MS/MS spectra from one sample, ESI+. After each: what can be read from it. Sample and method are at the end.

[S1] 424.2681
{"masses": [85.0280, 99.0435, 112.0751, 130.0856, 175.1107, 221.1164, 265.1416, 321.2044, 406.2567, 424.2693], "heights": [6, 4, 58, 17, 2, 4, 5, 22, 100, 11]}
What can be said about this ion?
Likely formula C23H37NO6 ([M+H]+, ion C23H38NO6+). tR 8.0 min.
Fragment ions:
m/z 85.0280 C4H5O2+
m/z 112.0751 C6H10NO+
m/z 130.0856 C6H12NO2+
m/z 265.1416 C15H21O4+
m/z 321.2044 C19H29O4+
m/z 406.2567 C23H36NO5+ loss of H2O
m/z 424.2693 C23H38NO6+ (precursor)

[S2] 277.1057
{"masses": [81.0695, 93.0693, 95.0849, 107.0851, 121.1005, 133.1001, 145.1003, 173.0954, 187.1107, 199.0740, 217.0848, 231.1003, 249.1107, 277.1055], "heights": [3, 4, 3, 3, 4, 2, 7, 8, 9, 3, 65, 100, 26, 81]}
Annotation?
Composition C15H17O5+; not identified further. tR 8.1 min.
Fragment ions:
m/z 145.1003 C11H13+
m/z 173.0954 C12H13O+
m/z 187.1107 C13H15O+ loss of C2H2O4
m/z 217.0848 C13H13O3+ loss of C2H4O2
m/z 231.1003 C14H15O3+ loss of CH2O2
m/z 249.1107 C14H17O4+ loss of CO
m/z 277.1055 C15H17O5+ (precursor)

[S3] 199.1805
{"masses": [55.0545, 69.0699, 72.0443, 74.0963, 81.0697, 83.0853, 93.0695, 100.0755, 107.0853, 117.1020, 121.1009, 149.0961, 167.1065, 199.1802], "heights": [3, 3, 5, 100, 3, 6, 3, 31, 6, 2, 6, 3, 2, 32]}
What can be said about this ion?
Likely formula C11H22N2O ([M+H]+, ion C11H23N2O+). Class: Organic carbonic acids and derivatives. tR 8.2 min.
Structure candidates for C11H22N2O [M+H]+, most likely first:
0.20 3-cyclohexyl-1,1-diethylurea, CCN(CC)C(=O)NC1CCCCC1
0.80 something else
Fragment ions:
m/z 72.0443 C3H6NO+
m/z 74.0963 C4H12N+
m/z 83.0853 C6H11+
m/z 100.0755 C5H10NO+ loss of C6H13N
m/z 107.0853 C8H11+ loss of C3H12N2O
m/z 121.1009 C9H13+ loss of C2H10N2O
m/z 199.1802 C11H23N2O+ (precursor)

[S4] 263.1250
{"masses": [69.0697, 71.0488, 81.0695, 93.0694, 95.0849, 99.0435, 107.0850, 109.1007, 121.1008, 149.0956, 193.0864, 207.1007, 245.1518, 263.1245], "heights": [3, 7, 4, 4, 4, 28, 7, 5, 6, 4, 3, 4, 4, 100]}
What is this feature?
Likely formula C13H20O4 ([M+Na]+, ion C13H20NaO4+). tR 8.3 min.
Fragment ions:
m/z 69.0697 C5H9+
m/z 71.0488 C4H7O+
m/z 81.0695 C6H9+
m/z 93.0694 C7H9+
m/z 95.0849 C7H11+
m/z 99.0435 C5H7O2+
m/z 107.0850 C8H11+
m/z 109.1007 C8H13+
m/z 121.1008 C9H13+
m/z 149.0956 C10H13O+
m/z 193.0864 C11H13O3+ loss of C2H7NaO
m/z 207.1007 C12H15O3+ loss of CH5NaO
m/z 263.1245 C13H20NaO4+ (precursor)

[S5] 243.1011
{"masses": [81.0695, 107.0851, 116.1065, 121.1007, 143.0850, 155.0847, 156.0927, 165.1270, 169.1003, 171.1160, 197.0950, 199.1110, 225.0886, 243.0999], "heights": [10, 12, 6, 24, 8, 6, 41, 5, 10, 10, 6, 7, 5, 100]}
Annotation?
Composition C15H15O3+; not identified further. tR 8.4 min.
Fragment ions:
m/z 81.0695 C6H9+
m/z 107.0851 C8H11+
m/z 143.0850 C11H11+
m/z 155.0847 C12H11+ loss of C3H4O3
m/z 156.0927 C12H12+•
m/z 169.1003 C13H13+ loss of C2H2O3
m/z 171.1160 C13H15+ loss of C2O3
m/z 197.0950 C14H13O+ loss of CH2O2
m/z 199.1110 C14H15O+ loss of CO2
m/z 243.0999 C15H15O3+ (precursor)

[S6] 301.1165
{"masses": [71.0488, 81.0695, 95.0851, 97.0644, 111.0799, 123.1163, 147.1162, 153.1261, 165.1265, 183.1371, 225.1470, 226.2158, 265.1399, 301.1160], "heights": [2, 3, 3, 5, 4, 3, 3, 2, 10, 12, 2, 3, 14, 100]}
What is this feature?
Likely formula C13H23ClO4 ([M+Na]+, ion C13H23ClNaO4+). tR 8.6 min.
Fragment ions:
m/z 71.0488 C4H7O+
m/z 81.0695 C6H9+
m/z 95.0851 C7H11+
m/z 97.0644 C6H9O+
m/z 111.0799 C7H11O+
m/z 123.1163 C9H15+
m/z 147.1162 C11H15+
m/z 153.1261 C10H17O+
m/z 165.1265 C11H17O+
m/z 183.1371 C11H19O2+
m/z 225.1470 C13H21O3+ loss of H2ClNaO
m/z 265.1399 C13H22NaO4+ loss of HCl
m/z 301.1160 C13H23ClNaO4+ (precursor)

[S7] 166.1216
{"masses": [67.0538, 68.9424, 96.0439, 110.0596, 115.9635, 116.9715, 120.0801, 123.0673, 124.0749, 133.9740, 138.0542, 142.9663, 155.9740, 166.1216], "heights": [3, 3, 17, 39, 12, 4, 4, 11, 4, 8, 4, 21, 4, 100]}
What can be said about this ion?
Composition C10H16NO+; not identified further. tR 8.6 min.
Fragment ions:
m/z 67.0538 C5H7+ loss of C5H9NO
m/z 96.0439 C5H6NO+ loss of C5H10
m/z 110.0596 C6H8NO+ loss of C4H8
m/z 120.0801 C8H10N+ loss of C2H6O
m/z 123.0673 C7H9NO+•
m/z 124.0749 C7H10NO+ loss of C3H6
m/z 166.1216 C10H16NO+ (precursor)

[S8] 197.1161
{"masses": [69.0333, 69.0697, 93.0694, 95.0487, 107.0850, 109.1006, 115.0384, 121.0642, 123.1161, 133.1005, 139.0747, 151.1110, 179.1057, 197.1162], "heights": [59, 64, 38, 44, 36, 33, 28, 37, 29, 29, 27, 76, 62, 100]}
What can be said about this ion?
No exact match. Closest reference: 5-(6-Methyl-6-hydroxyheptyl)furan-2(5H)-one, CC(C)(O)CCCCCC1C=CC(=O)O1 ([M+H-H2O]+ 195.1380), shifted by +1.9793 (+O -CH2). Ion formula C11H17O3+. Treat the relationship as a lead only. tR 8.6 min.
Fragment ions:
m/z 69.0333 C4H5O+
m/z 69.0697 C5H9+
m/z 93.0694 C7H9+
m/z 95.0487 C6H7O+
m/z 107.0850 C8H11+ loss of C3H6O3
m/z 109.1006 C8H13+ loss of C3H4O3
m/z 115.0384 C5H7O3+ loss of C6H10
m/z 121.0642 C8H9O+ loss of C3H8O2
m/z 123.1161 C9H15+ loss of C2H2O3
m/z 133.1005 C10H13+ loss of CH2O2 + H2O
m/z 139.0747 C8H11O2+ loss of C3H6O
m/z 151.1110 C10H15O+ loss of CH2O2
m/z 179.1057 C11H15O2+ loss of H2O
m/z 197.1162 C11H17O3+ (precursor)

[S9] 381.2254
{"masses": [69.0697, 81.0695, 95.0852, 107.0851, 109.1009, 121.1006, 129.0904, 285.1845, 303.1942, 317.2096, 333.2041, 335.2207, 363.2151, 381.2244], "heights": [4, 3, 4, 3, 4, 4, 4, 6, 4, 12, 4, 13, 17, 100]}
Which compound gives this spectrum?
Likely formula C21H32O6 ([M+H]+, ion C21H33O6+). tR 8.8 min.
Fragment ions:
m/z 69.0697 C5H9+
m/z 81.0695 C6H9+
m/z 95.0852 C7H11+
m/z 107.0851 C8H11+
m/z 109.1009 C8H13+
m/z 121.1006 C9H13+
m/z 129.0904 C7H13O2+
m/z 285.1845 C19H25O2+ loss of C2H8O4
m/z 303.1942 C19H27O3+ loss of C2H6O3
m/z 317.2096 C20H29O3+ loss of CH2O2 + H2O
m/z 333.2041 C20H29O4+ loss of CH4O2
m/z 335.2207 C20H31O4+ loss of CH2O2
m/z 363.2151 C21H31O5+ loss of H2O
m/z 381.2244 C21H33O6+ (precursor)

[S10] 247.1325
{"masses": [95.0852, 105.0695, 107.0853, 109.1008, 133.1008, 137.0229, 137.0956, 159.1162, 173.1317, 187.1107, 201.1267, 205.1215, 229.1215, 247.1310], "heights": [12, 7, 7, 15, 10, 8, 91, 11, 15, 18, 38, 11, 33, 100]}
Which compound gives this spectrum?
Composition C15H19O3+; not identified further. tR 9.0 min.
Fragment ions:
m/z 95.0852 C7H11+
m/z 105.0695 C8H9+
m/z 107.0853 C8H11+
m/z 109.1008 C8H13+
m/z 133.1008 C10H13+
m/z 137.0229 C7H5O3+
m/z 137.0956 C9H13O+
m/z 159.1162 C12H15+ loss of C3H4O3
m/z 173.1317 C13H17+ loss of C2H2O3
m/z 187.1107 C13H15O+ loss of C2H4O2
m/z 201.1267 C14H17O+ loss of CH2O2
m/z 205.1215 C13H17O2+ loss of C2H2O
m/z 229.1215 C15H17O2+ loss of H2O
m/z 247.1310 C15H19O3+ (precursor)

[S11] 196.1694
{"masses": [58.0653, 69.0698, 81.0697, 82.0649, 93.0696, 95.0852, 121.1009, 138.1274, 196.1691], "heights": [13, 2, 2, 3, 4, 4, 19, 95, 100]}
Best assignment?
Composition C12H22NO+; not identified further. tR 9.1 min.
Fragment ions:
m/z 58.0653 C3H8N+
m/z 95.0852 C7H11+
m/z 121.1009 C9H13+ loss of C3H9NO
m/z 138.1274 C9H16N+ loss of C3H6O
m/z 196.1691 C12H22NO+ (precursor)

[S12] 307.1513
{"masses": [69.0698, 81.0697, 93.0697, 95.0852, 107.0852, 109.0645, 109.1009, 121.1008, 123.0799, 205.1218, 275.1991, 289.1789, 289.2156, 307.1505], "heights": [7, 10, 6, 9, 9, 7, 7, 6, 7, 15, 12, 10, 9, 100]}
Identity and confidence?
Composition C15H24NaO5+; not identified further. This ion alone may not settle the call. tR 9.1 min.
Fragment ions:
m/z 69.0698 C5H9+
m/z 81.0697 C6H9+
m/z 93.0697 C7H9+
m/z 95.0852 C7H11+
m/z 107.0852 C8H11+
m/z 109.0645 C7H9O+
m/z 109.1009 C8H13+
m/z 121.1008 C9H13+
m/z 123.0799 C8H11O+
m/z 205.1218 C13H17O2+
m/z 307.1505 C15H24NaO5+ (precursor)

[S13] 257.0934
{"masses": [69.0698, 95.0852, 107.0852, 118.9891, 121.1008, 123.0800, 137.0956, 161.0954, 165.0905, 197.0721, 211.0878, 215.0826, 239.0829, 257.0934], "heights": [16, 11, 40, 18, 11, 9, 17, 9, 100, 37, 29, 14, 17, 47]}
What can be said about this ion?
Composition C13H18ClO3+; not identified further. tR 9.2 min.
Fragment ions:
m/z 69.0698 C5H9+
m/z 95.0852 C7H11+
m/z 107.0852 C8H11+
m/z 118.9891 C4H4ClO2+
m/z 121.1008 C9H13+
m/z 123.0800 C8H11O+
m/z 137.0956 C9H13O+
m/z 161.0954 C11H13O+ loss of C2H5ClO2
m/z 165.0905 C10H13O2+ loss of C3H5ClO
m/z 197.0721 C11H14ClO+ loss of C2H4O2
m/z 211.0878 C12H16ClO+ loss of CH2O2
m/z 215.0826 C11H16ClO2+ loss of C2H2O
m/z 239.0829 C13H16ClO2+ loss of H2O
m/z 257.0934 C13H18ClO3+ (precursor)

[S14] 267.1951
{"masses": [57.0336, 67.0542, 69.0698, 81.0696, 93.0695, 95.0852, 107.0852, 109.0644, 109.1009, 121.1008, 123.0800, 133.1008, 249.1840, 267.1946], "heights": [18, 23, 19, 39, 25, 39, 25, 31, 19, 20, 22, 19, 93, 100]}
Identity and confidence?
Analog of FA 18:3;O; mass difference -28.0313, -C2H4. Ion C16H27O3+, neutral C16H26O3. Probably C2H4 fewer (chain two carbons shorter); the site is not known. The formula is firmer than the structure. tR 9.4 min.
Fragment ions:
m/z 57.0336 C3H5O+
m/z 67.0542 C5H7+
m/z 69.0698 C5H9+
m/z 81.0696 C6H9+
m/z 93.0695 C7H9+
m/z 95.0852 C7H11+
m/z 107.0852 C8H11+
m/z 109.0644 C7H9O+
m/z 109.1009 C8H13+
m/z 121.1008 C9H13+
m/z 123.0800 C8H11O+
m/z 133.1008 C10H13+
m/z 249.1840 C16H25O2+ loss of H2O
m/z 267.1946 C16H27O3+ (precursor)

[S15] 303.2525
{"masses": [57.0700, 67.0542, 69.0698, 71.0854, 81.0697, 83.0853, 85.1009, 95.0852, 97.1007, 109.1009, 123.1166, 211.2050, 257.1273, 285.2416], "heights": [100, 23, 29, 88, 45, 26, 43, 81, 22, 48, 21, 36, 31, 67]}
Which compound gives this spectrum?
C17H34O4, [M+H]+: MG 14:0 or an isomer (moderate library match). (monoacylglycerol). tR 9.5 min.
Fragment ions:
m/z 57.0700 C4H9+
m/z 67.0542 C5H7+
m/z 69.0698 C5H9+
m/z 71.0854 C5H11+
m/z 81.0697 C6H9+
m/z 83.0853 C6H11+
m/z 85.1009 C6H13+
m/z 95.0852 C7H11+
m/z 97.1007 C7H13+
m/z 109.1009 C8H13+
m/z 123.1166 C9H15+
m/z 211.2050 C14H27O+ loss of C3H8O3
m/z 285.2416 C17H33O3+ loss of H2O

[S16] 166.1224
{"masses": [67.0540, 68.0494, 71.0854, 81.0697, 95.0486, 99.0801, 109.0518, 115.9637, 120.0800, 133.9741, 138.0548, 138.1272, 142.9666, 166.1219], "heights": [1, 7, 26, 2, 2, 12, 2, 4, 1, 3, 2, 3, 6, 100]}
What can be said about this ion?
Composition C10H16NO+; not identified further. tR 9.5 min.
Fragment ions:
m/z 67.0540 C5H7+ loss of C5H9NO
m/z 68.0494 C4H6N+ loss of C6H10O
m/z 71.0854 C5H11+ loss of C5H5NO
m/z 81.0697 C6H9+ loss of C4H7NO
m/z 95.0486 C6H7O+ loss of C4H9N
m/z 99.0801 C6H11O+ loss of C4H5N
m/z 120.0800 C8H10N+ loss of C2H6O
m/z 138.1272 C9H16N+ loss of CO
m/z 166.1219 C10H16NO+ (precursor)

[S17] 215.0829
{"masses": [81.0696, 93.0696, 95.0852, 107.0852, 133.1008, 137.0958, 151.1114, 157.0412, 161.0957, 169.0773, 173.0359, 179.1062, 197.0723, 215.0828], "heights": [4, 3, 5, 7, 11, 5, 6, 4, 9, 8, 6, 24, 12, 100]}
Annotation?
Likely formula C11H15ClO2 ([M+H]+, ion C11H16ClO2+). tR 9.7 min.
Fragment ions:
m/z 81.0696 C6H9+
m/z 93.0696 C7H9+
m/z 95.0852 C7H11+
m/z 107.0852 C8H11+
m/z 133.1008 C10H13+ loss of CH3ClO2
m/z 137.0958 C9H13O+ loss of C2H3ClO
m/z 151.1114 C10H15O+ loss of CHClO
m/z 157.0412 C8H10ClO+ loss of C3H6O
m/z 161.0957 C11H13O+ loss of H3ClO
m/z 169.0773 C10H14Cl+ loss of CH2O2
m/z 173.0359 C8H10ClO2+ loss of C3H6
m/z 179.1062 C11H15O2+ loss of HCl
m/z 197.0723 C11H14ClO+ loss of H2O
m/z 215.0828 C11H16ClO2+ (precursor)

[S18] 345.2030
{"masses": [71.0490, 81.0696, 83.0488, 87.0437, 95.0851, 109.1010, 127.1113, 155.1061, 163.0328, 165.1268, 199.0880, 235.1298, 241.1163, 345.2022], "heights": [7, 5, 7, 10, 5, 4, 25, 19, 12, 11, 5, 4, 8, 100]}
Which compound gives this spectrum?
Composition C19H30NaO4+; not identified further. This ion alone may not settle the call. tR 9.8 min.
Fragment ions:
m/z 71.0490 C4H7O+
m/z 81.0696 C6H9+
m/z 83.0488 C5H7O+
m/z 87.0437 C4H7O2+
m/z 95.0851 C7H11+
m/z 109.1010 C8H13+
m/z 127.1113 C8H15O+
m/z 155.1061 C9H15O2+
m/z 165.1268 C11H17O+
m/z 235.1298 C12H20NaO3+
m/z 345.2022 C19H30NaO4+ (precursor)

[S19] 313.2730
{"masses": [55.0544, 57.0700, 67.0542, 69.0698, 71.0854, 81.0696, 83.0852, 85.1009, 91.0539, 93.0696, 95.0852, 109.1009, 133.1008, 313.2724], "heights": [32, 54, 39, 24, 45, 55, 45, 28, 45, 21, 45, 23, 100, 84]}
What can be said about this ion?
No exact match. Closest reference: MG 22:0 ([M+H-H2O]+ 397.3676), shifted by -84.0939 (-C6H12). Ion formula C19H37O3+. Treat the relationship as a lead only. tR 10.0 min.
Fragment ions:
m/z 55.0544 C4H7+
m/z 57.0700 C4H9+
m/z 67.0542 C5H7+
m/z 69.0698 C5H9+
m/z 71.0854 C5H11+
m/z 81.0696 C6H9+
m/z 83.0852 C6H11+
m/z 85.1009 C6H13+
m/z 91.0539 C7H7+
m/z 93.0696 C7H9+
m/z 95.0852 C7H11+
m/z 109.1009 C8H13+
m/z 133.1008 C10H13+
m/z 313.2724 C19H37O3+ (precursor)

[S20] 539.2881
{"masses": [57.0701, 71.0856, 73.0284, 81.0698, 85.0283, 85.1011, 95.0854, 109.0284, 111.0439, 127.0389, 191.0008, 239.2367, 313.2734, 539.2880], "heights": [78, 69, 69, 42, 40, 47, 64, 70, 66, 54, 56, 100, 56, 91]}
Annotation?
Composition C25H47O10S+; not identified further. This ion alone may not settle the call. tR 10.1 min.
Fragment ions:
m/z 57.0701 C4H9+
m/z 71.0856 C5H11+
m/z 73.0284 C3H5O2+
m/z 81.0698 C6H9+
m/z 85.0283 C4H5O2+
m/z 85.1011 C6H13+
m/z 95.0854 C7H11+
m/z 109.0284 C6H5O2+
m/z 111.0439 C6H7O2+
m/z 127.0389 C6H7O3+
m/z 191.0008 C6H7O5S+
m/z 239.2367 C16H31O+
m/z 313.2734 C19H37O3+
m/z 539.2880 C25H47O10S+ (precursor)

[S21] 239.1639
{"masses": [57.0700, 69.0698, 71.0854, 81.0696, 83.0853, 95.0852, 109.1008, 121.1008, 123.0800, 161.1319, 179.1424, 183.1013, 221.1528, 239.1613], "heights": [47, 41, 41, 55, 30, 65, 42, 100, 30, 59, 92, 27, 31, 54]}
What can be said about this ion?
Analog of FA 18:3;O; mass difference -56.0626, -C4H8. That gives C14H22O3 ([M+H]+). The link is tentative. tR 10.3 min.
Fragment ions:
m/z 57.0700 C4H9+
m/z 69.0698 C5H9+
m/z 71.0854 C5H11+
m/z 81.0696 C6H9+
m/z 83.0853 C6H11+
m/z 95.0852 C7H11+
m/z 109.1008 C8H13+
m/z 121.1008 C9H13+
m/z 123.0800 C8H11O+
m/z 161.1319 C12H17+ loss of C2H6O3
m/z 179.1424 C12H19O+ loss of C2H4O2
m/z 221.1528 C14H21O2+ loss of H2O
m/z 239.1613 C14H23O3+ (precursor)

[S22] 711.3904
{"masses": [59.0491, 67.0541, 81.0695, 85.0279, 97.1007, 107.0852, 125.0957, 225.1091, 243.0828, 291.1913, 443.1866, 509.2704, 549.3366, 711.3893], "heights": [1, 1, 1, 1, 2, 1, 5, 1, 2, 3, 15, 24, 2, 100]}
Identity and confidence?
Likely formula C35H60O13 ([M+Na]+, ion C35H60NaO13+). tR 10.4 min.
Fragment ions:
m/z 59.0491 C3H7O+
m/z 67.0541 C5H7+
m/z 81.0695 C6H9+
m/z 85.0279 C4H5O2+
m/z 97.1007 C7H13+
m/z 107.0852 C8H11+
m/z 125.0957 C8H13O+
m/z 225.1091 C10H18NaO4+
m/z 243.0828 C9H16NaO6+
m/z 291.1913 C16H28NaO3+
m/z 443.1866 C19H32NaO10+
m/z 549.3366 C29H50NaO8+
m/z 711.3893 C35H60NaO13+ (precursor)

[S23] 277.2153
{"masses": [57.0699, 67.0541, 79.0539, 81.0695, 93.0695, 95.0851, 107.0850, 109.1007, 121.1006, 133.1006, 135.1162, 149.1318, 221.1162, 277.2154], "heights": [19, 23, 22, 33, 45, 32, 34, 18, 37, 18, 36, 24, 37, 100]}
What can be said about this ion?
C18H28O2, seen as [M+H]+: FA 18:4. Belongs to fatty acid. tR 10.4 min.
Fragment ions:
m/z 57.0699 C4H9+
m/z 67.0541 C5H7+
m/z 79.0539 C6H7+
m/z 81.0695 C6H9+
m/z 93.0695 C7H9+
m/z 95.0851 C7H11+
m/z 107.0850 C8H11+
m/z 109.1007 C8H13+
m/z 121.1006 C9H13+
m/z 133.1006 C10H13+
m/z 135.1162 C10H15+
m/z 149.1318 C11H17+
m/z 277.2154 C18H29O2+ (precursor)

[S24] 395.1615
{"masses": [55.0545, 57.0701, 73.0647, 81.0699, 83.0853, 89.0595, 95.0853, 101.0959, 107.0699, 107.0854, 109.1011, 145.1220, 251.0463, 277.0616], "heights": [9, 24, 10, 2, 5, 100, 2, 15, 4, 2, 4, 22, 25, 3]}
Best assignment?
Likely formula C20H27O6P ([M+H]+, ion C20H28O6P+). Class: Organic phosphoric acids and derivatives. tR 10.5 min.
Structure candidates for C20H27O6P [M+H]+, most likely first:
0.20 CCCCOCCOCCOP(=O)(Oc1ccccc1)Oc1ccccc1 (in silico)
0.80 something else
Fragment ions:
m/z 55.0545 C4H7+
m/z 57.0701 C4H9+
m/z 73.0647 C4H9O+
m/z 83.0853 C6H11+
m/z 89.0595 C4H9O2+
m/z 101.0959 C6H13O+
m/z 145.1220 C8H17O2+
m/z 251.0463 C12H12O4P+

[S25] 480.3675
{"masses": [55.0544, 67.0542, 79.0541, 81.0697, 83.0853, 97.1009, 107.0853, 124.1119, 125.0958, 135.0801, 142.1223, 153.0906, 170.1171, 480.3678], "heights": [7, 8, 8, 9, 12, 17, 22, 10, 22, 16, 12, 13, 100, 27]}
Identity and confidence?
Composition C28H50NO5+; not identified further. tR 10.5 min.
Fragment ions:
m/z 55.0544 C4H7+
m/z 67.0542 C5H7+
m/z 79.0541 C6H7+
m/z 81.0697 C6H9+
m/z 83.0853 C6H11+
m/z 97.1009 C7H13+
m/z 107.0853 C8H11+
m/z 124.1119 C8H14N+
m/z 125.0958 C8H13O+
m/z 135.0801 C9H11O+
m/z 142.1223 C8H16NO+
m/z 153.0906 C9H13O2+
m/z 170.1171 C9H16NO2+
m/z 480.3678 C28H50NO5+ (precursor)

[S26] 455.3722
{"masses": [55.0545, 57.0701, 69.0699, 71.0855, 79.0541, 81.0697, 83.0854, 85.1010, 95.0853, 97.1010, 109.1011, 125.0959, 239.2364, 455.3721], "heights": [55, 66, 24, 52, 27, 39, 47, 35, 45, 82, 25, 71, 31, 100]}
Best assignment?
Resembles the [M+H]+ spectrum of Bis(2-ethylhexyl) nonanedioate (CCCCC(CC)COC(=O)CCCCCCCC(=O)OCC(CC)CCCC, m/z 413.3625); the precursor differs by +C2H2O. Formula C27H50O5, [M+H]+. The formula is firmer than the structure. tR 10.6 min.
Fragment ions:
m/z 55.0545 C4H7+
m/z 57.0701 C4H9+
m/z 69.0699 C5H9+
m/z 71.0855 C5H11+
m/z 79.0541 C6H7+
m/z 81.0697 C6H9+
m/z 83.0854 C6H11+
m/z 97.1010 C7H13+
m/z 125.0959 C8H13O+
m/z 455.3721 C27H51O5+ (precursor)

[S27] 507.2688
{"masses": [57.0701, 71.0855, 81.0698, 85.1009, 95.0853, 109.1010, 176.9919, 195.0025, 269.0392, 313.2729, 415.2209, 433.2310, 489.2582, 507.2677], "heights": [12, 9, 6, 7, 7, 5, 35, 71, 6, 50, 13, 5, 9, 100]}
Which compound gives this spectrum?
Lipid LPG 16:0 (C22H45O9P, [M+Na]+); chains and positions are not fixed. tR 10.6 min.
Fragment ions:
m/z 57.0701 C4H9+
m/z 71.0855 C5H11+
m/z 81.0698 C6H9+
m/z 85.1009 C6H13+
m/z 95.0853 C7H11+
m/z 109.1010 C8H13+
m/z 176.9919 C3H7NaO5P+
m/z 195.0025 C3H9NaO6P+
m/z 313.2729 C19H37O3+
m/z 489.2582 C22H43NaO8P+ loss of H2O
m/z 507.2677 C22H45NaO9P+ (precursor)

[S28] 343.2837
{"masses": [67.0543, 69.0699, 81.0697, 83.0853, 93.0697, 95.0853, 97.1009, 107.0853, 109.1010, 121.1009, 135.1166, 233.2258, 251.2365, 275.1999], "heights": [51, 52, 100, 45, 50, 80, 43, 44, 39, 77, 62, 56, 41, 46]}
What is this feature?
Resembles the [M+H]+ spectrum of MG 16:1 (m/z 329.2686); the precursor differs by +CH2. That gives C20H38O4 ([M+H]+). Suggests one more CH2 (methylated form or homolog). The formula is firmer than the structure. tR 10.6 min.
Fragment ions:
m/z 67.0543 C5H7+
m/z 69.0699 C5H9+
m/z 81.0697 C6H9+
m/z 83.0853 C6H11+
m/z 93.0697 C7H9+
m/z 95.0853 C7H11+
m/z 97.1009 C7H13+
m/z 107.0853 C8H11+
m/z 109.1010 C8H13+
m/z 121.1009 C9H13+
m/z 135.1166 C10H15+
m/z 233.2258 C17H29+
m/z 251.2365 C17H31O+ loss of C3H8O3

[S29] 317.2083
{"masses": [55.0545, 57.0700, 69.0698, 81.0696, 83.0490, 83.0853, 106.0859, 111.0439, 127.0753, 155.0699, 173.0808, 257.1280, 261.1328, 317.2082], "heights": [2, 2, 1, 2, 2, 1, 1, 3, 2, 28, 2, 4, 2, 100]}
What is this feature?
Composition C18H30NaO3+; not identified further. This ion alone may not settle the call. tR 10.7 min.
Fragment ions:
m/z 55.0545 C4H7+
m/z 57.0700 C4H9+
m/z 69.0698 C5H9+
m/z 81.0696 C6H9+
m/z 83.0490 C5H7O+
m/z 83.0853 C6H11+
m/z 111.0439 C6H7O2+
m/z 127.0753 C7H11O2+
m/z 155.0699 C8H11O3+
m/z 317.2082 C18H30NaO3+ (precursor)

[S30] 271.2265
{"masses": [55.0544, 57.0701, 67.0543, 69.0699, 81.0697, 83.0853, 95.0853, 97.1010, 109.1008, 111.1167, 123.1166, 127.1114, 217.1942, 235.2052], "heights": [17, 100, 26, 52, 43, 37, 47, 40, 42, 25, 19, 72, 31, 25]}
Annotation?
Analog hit: FA 16:1 | [M+H]+ | delta +15.9949 | +O. Formula C16H30O3, [M+H]+. The link is tentative. tR 10.7 min.
Fragment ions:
m/z 55.0544 C4H7+
m/z 57.0701 C4H9+
m/z 67.0543 C5H7+
m/z 69.0699 C5H9+
m/z 81.0697 C6H9+
m/z 83.0853 C6H11+
m/z 95.0853 C7H11+
m/z 97.1010 C7H13+
m/z 109.1008 C8H13+
m/z 111.1167 C8H15+
m/z 123.1166 C9H15+
m/z 127.1114 C8H15O+
m/z 235.2052 C16H27O+ loss of 2 H2O

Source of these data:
Source given for the study: environmental samples
Sample metadata: method: laboratory 16; material: algae extract; extract: PPL solid-phase extraction
Data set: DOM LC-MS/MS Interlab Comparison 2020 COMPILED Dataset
